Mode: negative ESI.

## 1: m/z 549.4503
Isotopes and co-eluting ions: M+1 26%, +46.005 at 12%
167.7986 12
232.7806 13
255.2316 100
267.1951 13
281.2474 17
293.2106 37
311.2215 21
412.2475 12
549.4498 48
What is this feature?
The ion is C34H61O5-. Confidence 1.00. It comes off at 4.8 min. CE 35.
Peaks: 255.2316 C16H31O2-; 267.1951 C16H27O3-; 281.2474 C18H33O2-; 293.2106 C18H29O3-; 311.2215 C18H31O4-; 549.4498 C34H61O5- precursor

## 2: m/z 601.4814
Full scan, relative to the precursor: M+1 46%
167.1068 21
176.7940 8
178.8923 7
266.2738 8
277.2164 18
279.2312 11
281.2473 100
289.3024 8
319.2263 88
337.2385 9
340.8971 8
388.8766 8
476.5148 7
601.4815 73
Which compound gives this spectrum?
The ion is C38H65O5-. Confidence 0.98. It comes off at 4.8 min. CE 35.
Peaks: 167.1068 C10H15O2-; 277.2164 C18H29O2-; 279.2312 C18H31O2-; 281.2473 C18H33O2-; 319.2263 C20H31O3-; 337.2385 C20H33O4-; 601.4815 C38H65O5- precursor

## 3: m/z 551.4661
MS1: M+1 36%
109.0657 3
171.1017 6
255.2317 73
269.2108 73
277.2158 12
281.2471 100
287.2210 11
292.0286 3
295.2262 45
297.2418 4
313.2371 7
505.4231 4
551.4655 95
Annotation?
The ion is C34H63O5-. Confidence 1.00. It comes off at 4.7 min. CE 35.
Peaks: 171.1017 C9H15O3-; 255.2317 C16H31O2-; 269.2108 C16H29O3-; 277.2158 C18H29O2-; 281.2471 C18H33O2-; 287.2210 C16H31O4-; 295.2262 C18H31O3-; 313.2371 C18H33O4-; 505.4231 C32H57O4- (C2H6O lost); 551.4655 C34H63O5- precursor

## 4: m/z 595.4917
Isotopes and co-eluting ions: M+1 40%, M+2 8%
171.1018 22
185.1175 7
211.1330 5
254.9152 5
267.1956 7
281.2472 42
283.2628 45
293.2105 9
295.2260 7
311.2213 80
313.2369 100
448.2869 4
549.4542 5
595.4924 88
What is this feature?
The ion is C36H67O6-. Confidence 0.95. It comes off at 4.6 min. CE 35.
Peaks: 171.1018 C9H15O3-; 185.1175 C10H17O3-; 211.1330 C12H19O3-; 267.1956 C16H27O3-; 281.2472 C18H33O2-; 283.2628 C18H35O2-; 293.2105 C18H29O3-; 295.2260 C18H31O3-; 311.2213 C18H31O4-; 313.2369 C18H33O4-; 549.4542 C34H61O5- (C2H6O lost); 595.4924 C36H67O6- precursor

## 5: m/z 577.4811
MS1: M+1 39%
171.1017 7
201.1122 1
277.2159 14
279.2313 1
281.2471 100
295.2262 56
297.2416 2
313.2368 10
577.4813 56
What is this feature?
The ion is C36H65O5-. Class: Fatty Acyls. Confidence 1.00. It comes off at 4.7 min. CE 35.
Peaks: 171.1017 C9H15O3-; 277.2159 C18H29O2-; 281.2471 C18H33O2-; 295.2262 C18H31O3-; 313.2368 C18H33O4-; 577.4813 C36H65O5- precursor

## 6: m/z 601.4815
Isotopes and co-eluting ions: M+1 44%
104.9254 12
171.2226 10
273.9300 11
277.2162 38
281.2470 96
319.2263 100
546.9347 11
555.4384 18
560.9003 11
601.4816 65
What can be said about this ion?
The ion is C38H65O5-. Confidence 0.98. It comes off at 4.8 min. CE 35.
Peaks: 277.2162 C18H29O2-; 281.2470 C18H33O2-; 319.2263 C20H31O3-; 555.4384 C36H59O4- (C2H6O lost); 601.4816 C38H65O5- precursor

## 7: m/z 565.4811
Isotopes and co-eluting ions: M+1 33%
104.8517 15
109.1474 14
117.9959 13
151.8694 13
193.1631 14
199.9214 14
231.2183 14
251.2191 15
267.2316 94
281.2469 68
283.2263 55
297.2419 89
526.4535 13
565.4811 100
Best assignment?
The ion is C35H65O5-. Confidence 1.00. It comes off at 4.8 min. CE 35.
Peaks: 267.2316 C17H31O2-; 281.2469 C18H33O2-; 283.2263 C17H31O3-; 297.2419 C18H33O3-; 565.4811 C35H65O5- precursor

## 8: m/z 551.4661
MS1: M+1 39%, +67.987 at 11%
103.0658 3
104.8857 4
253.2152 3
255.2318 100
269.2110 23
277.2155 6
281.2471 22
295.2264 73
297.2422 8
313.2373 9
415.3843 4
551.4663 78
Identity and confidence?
The ion is C34H63O5-. Class: Fatty Acyls. Confidence 1.00. It comes off at 4.6 min. CE 35.
Peaks: 255.2318 C16H31O2-; 269.2110 C16H29O3-; 277.2155 C18H29O2-; 281.2471 C18H33O2-; 295.2264 C18H31O3-; 297.2422 C18H33O3-; 313.2373 C18H33O4-; 551.4663 C34H63O5- precursor

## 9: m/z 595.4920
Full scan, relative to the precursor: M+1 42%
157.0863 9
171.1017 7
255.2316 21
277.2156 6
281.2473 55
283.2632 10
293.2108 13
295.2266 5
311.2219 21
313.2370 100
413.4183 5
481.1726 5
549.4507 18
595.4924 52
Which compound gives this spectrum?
The ion is C36H67O6-. Class: Fatty Acyls. Confidence 0.95. It comes off at 4.8 min. CE 35.
Peaks: 157.0863 C8H13O3-; 171.1017 C9H15O3-; 255.2316 C16H31O2-; 277.2156 C18H29O2-; 281.2473 C18H33O2-; 283.2632 C18H35O2-; 293.2108 C18H29O3-; 295.2266 C18H31O3-; 311.2219 C18H31O4-; 313.2370 C18H33O4-; 549.4507 C34H61O5- (C2H6O lost); 595.4924 C36H67O6- precursor

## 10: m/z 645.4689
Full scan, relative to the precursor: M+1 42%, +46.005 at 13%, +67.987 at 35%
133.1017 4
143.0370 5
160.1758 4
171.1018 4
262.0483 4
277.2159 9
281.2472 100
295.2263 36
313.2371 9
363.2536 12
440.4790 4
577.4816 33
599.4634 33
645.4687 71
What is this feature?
The ion is C37H66NaO7-. This ion alone may not settle the call. Confidence 0.98. It comes off at 4.7 min. CE 35.
Peaks: 599.4634 C36H64NaO5- (CH2O2 lost); 645.4687 C37H66NaO7- precursor

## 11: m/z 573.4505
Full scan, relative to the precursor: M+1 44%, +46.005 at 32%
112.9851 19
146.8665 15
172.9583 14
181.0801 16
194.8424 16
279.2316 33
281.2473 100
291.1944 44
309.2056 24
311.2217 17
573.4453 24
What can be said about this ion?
The ion is C34H62NaO5-. This ion alone may not settle the call. Confidence 0.98. It comes off at 4.7 min. CE 35.
Peaks: 112.9851 C2H2NaO4-; 573.4453 C34H62NaO5- precursor

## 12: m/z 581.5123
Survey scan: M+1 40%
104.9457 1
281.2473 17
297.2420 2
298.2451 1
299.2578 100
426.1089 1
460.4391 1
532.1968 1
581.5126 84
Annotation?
Ion C36H69O5-, likely [M-H]- of C36H70O5; structure open. Class: Fatty Acyls. Confidence 0.97. It comes off at 4.7 min. CE 35.
Structure candidates for C36H70O5 [M-H]-, most likely first: 12-(12-hydroxyoctadecanoyloxy)octadecanoic acid, CCCCCCC(O)CCCCCCCCCCC(=O)OC(CCCCCC)CCCCCCCCCCC(=O)O, p=0.07; 12-(7-hydroxyoctadecanoyloxy)octadecanoic acid, CCCCCCCCCCCC(O)CCCCCC(=O)OC(CCCCCC)CCCCCCCCCCC(=O)O, p=0.04; something else, p=0.89
Peaks: 281.2473 C18H33O2-; 299.2578 C18H35O3-; 581.5126 C36H69O5- precursor

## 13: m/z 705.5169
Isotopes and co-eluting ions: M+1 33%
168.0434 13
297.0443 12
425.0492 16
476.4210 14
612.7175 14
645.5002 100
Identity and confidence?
sphingomyelin; SM 31:1;O2; C36H73N2O6P; [M+HCOO]-. It comes off at 4.7 min. CE 35.

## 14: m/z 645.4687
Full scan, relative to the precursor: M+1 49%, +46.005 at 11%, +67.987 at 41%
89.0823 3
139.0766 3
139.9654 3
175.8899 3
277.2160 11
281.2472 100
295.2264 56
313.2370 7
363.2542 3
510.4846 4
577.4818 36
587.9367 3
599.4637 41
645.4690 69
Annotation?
The ion is C37H66NaO7-. Class: Fatty Acyls. This ion alone may not settle the call. Confidence 0.98. It comes off at 4.6 min. CE 35.
Peaks: 599.4637 C36H64NaO5- (CH2O2 lost); 645.4690 C37H66NaO7- precursor

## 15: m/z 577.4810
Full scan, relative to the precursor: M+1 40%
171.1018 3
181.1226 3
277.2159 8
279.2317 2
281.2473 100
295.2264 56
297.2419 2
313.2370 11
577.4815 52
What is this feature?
The ion is C36H65O5-. Class: Fatty Acyls. Confidence 1.00. It comes off at 4.7 min. CE 35.
Peaks: 277.2159 C18H29O2-; 281.2473 C18H33O2-; 295.2264 C18H31O3-; 313.2370 C18H33O4-; 577.4815 C36H65O5- precursor

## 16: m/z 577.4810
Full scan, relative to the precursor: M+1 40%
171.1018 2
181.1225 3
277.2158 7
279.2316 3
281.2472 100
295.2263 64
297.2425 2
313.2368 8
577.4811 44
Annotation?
The ion is C36H65O5-. Class: Fatty Acyls. Confidence 1.00. It comes off at 4.6 min. CE 35.
Peaks: 277.2158 C18H29O2-; 281.2472 C18H33O2-; 295.2263 C18H31O3-; 313.2368 C18H33O4-; 577.4811 C36H65O5- precursor

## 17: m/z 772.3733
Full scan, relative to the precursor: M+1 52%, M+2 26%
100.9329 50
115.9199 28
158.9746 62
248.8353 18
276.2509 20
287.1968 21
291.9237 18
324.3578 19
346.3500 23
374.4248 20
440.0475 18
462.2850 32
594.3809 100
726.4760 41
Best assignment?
Unknown. It comes off at 4.8 min. CE 35.

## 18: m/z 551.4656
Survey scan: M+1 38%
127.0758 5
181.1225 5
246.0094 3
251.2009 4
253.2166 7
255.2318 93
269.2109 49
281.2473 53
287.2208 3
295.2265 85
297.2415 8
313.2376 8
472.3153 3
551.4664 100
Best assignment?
The ion is C34H63O5-. Confidence 1.00. It comes off at 4.5 min. CE 35.
Peaks: 127.0758 C7H11O2-; 181.1225 C11H17O2-; 251.2009 C16H27O2-; 253.2166 C16H29O2-; 255.2318 C16H31O2-; 269.2109 C16H29O3-; 281.2473 C18H33O2-; 295.2265 C18H31O3-; 297.2415 C18H33O3-; 313.2376 C18H33O4-; 551.4664 C34H63O5- precursor

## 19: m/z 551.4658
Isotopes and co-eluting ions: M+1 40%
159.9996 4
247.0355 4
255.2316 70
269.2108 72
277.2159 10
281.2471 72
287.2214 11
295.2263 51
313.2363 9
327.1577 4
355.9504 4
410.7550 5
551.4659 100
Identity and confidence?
The ion is C34H63O5-. Class: Fatty Acyls. Confidence 1.00. It comes off at 4.8 min. CE 35.
Peaks: 255.2316 C16H31O2-; 269.2108 C16H29O3-; 277.2159 C18H29O2-; 281.2471 C18H33O2-; 287.2214 C16H31O4-; 295.2263 C18H31O3-; 313.2363 C18H33O4-; 551.4659 C34H63O5- precursor

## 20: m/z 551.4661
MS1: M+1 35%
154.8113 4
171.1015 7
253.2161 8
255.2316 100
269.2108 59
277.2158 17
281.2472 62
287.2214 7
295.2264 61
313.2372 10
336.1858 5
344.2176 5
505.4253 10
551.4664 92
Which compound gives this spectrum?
The ion is C34H63O5-. Class: Fatty Acyls. Confidence 1.00. It comes off at 4.7 min. CE 35.
Peaks: 171.1015 C9H15O3-; 253.2161 C16H29O2-; 255.2316 C16H31O2-; 269.2108 C16H29O3-; 277.2158 C18H29O2-; 281.2472 C18H33O2-; 287.2214 C16H31O4-; 295.2264 C18H31O3-; 313.2372 C18H33O4-; 505.4253 C32H57O4- (C2H6O lost); 551.4664 C34H63O5- precursor

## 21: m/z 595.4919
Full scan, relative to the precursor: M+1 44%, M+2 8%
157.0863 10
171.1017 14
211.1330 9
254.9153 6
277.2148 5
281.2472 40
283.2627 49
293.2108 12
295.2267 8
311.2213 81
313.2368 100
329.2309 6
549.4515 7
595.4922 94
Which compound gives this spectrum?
The ion is C36H67O6-. Class: Fatty Acyls. Confidence 0.99. It comes off at 4.6 min. CE 35.
Peaks: 157.0863 C8H13O3-; 171.1017 C9H15O3-; 211.1330 C12H19O3-; 277.2148 C18H29O2-; 281.2472 C18H33O2-; 283.2627 C18H35O2-; 293.2108 C18H29O3-; 295.2267 C18H31O3-; 311.2213 C18H31O4-; 313.2368 C18H33O4-; 329.2309 C18H33O5-; 549.4515 C34H61O5- (C2H6O lost); 595.4922 C36H67O6- precursor

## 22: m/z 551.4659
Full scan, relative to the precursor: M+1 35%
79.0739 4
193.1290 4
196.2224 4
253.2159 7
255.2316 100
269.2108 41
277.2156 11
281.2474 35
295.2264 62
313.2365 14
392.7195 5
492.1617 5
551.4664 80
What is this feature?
The ion is C34H63O5-. Class: Fatty Acyls. Confidence 1.00. It comes off at 4.6 min. CE 35.
Peaks: 253.2159 C16H29O2-; 255.2316 C16H31O2-; 269.2108 C16H29O3-; 277.2156 C18H29O2-; 281.2474 C18H33O2-; 295.2264 C18H31O3-; 313.2365 C18H33O4-; 551.4664 C34H63O5- precursor

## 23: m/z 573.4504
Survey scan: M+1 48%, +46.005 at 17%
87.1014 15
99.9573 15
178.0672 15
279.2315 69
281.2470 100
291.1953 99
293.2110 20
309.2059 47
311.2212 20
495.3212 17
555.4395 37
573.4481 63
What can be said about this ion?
Ion C34H62NaO5-, likely [M+Na-2H]- of C34H64O5; structure open. Class: Fatty Acyls. This ion alone may not settle the call. Confidence 0.92. It comes off at 4.6 min. CE 35.
Peaks: 555.4395 C34H60NaO4- (H2O lost); 573.4481 C34H62NaO5- precursor

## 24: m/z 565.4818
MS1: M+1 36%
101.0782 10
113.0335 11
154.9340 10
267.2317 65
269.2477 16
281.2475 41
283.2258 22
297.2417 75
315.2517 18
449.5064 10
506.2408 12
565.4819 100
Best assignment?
The ion is C35H65O5-. Confidence 1.00. It comes off at 4.5 min. CE 35.
Peaks: 267.2317 C17H31O2-; 269.2477 C17H33O2-; 281.2475 C18H33O2-; 283.2258 C17H31O3-; 297.2417 C18H33O3-; 315.2517 C18H35O4-; 449.5064 C32H65-; 565.4819 C35H65O5- precursor

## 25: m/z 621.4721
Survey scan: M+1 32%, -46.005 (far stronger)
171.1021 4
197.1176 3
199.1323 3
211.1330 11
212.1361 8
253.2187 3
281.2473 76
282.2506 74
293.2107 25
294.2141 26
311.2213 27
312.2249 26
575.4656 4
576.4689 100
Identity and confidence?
The ion is C37H65O7-. This ion alone may not settle the call. Confidence 0.90. It comes off at 4.8 min. CE 35.
Peaks: 211.1330 C12H19O3-; 281.2473 C18H33O2-; 293.2107 C18H29O3-; 311.2213 C18H31O4-; 575.4656 C36H63O5- (CH2O2 lost)

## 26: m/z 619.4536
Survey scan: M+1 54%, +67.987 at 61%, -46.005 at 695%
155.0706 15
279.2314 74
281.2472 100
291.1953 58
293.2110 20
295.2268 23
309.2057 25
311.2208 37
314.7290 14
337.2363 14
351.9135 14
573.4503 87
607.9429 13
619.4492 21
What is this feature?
The ion is C37H63O7-. Class: Fatty Acyls. This ion alone may not settle the call. Confidence 0.92. It comes off at 4.5 min. CE 35.
Peaks: 155.0706 C8H11O3-; 279.2314 C18H31O2-; 281.2472 C18H33O2-; 291.1953 C18H27O3-; 293.2110 C18H29O3-; 295.2268 C18H31O3-; 309.2057 C18H29O4-; 311.2208 C18H31O4-; 337.2363 C20H33O4-; 573.4503 C36H61O5- (CH2O2 lost); 619.4492 C37H63O7- precursor

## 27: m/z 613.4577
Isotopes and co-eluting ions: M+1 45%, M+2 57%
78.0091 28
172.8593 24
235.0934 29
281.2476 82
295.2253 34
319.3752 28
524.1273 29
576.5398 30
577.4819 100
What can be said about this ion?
Ion C36H66ClO5-, likely [M+Cl]- of C36H66O5; structure open. Class: Fatty Acyls. This ion alone may not settle the call. Confidence 0.91. It comes off at 4.8 min. CE 35.
Peaks: 281.2476 C18H33O2-; 295.2253 C18H31O3-; 577.4819 C36H65O5- (HCl lost)

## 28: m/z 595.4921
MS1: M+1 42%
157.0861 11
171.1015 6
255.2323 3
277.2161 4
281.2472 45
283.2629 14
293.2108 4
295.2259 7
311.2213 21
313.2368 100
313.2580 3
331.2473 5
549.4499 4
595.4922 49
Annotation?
The ion is C36H67O6-. Class: Fatty Acyls. Confidence 0.95. It comes off at 4.7 min. CE 35.
Peaks: 157.0861 C8H13O3-; 171.1015 C9H15O3-; 277.2161 C18H29O2-; 281.2472 C18H33O2-; 283.2629 C18H35O2-; 295.2259 C18H31O3-; 311.2213 C18H31O4-; 313.2368 C18H33O4-; 331.2473 C18H35O5-; 549.4499 C34H61O5- (C2H6O lost); 595.4922 C36H67O6- precursor

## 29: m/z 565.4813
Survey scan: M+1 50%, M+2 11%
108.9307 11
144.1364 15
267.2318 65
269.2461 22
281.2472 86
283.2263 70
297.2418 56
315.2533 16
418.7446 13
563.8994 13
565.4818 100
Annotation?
The ion is C35H65O5-. Confidence 1.00. It comes off at 4.6 min. CE 35.
Peaks: 267.2318 C17H31O2-; 269.2461 C17H33O2-; 281.2472 C18H33O2-; 283.2263 C17H31O3-; 297.2418 C18H33O3-; 315.2533 C18H35O4-; 565.4818 C35H65O5- precursor

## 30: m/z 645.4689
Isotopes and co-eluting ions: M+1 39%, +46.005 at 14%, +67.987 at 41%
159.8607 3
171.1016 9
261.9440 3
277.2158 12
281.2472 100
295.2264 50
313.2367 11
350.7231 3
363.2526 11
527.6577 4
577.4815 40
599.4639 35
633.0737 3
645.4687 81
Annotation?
The ion is C37H66NaO7-. Class: Fatty Acyls. This ion alone may not settle the call. Confidence 0.98. It comes off at 4.8 min. CE 35.
Peaks: 171.1016 C9H15O3-; 599.4639 C36H64NaO5- (CH2O2 lost); 645.4687 C37H66NaO7- precursor

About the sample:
Organism: Homo sapiens
Acquired on: Obitrap ID-X Tribrid
Sample: time: 872 days post-mortem; method: HILIC, negative ESI, metabolomics; material: tibial bone; clinical group: deceased body donor; decomposition stage: Skeletonised
Data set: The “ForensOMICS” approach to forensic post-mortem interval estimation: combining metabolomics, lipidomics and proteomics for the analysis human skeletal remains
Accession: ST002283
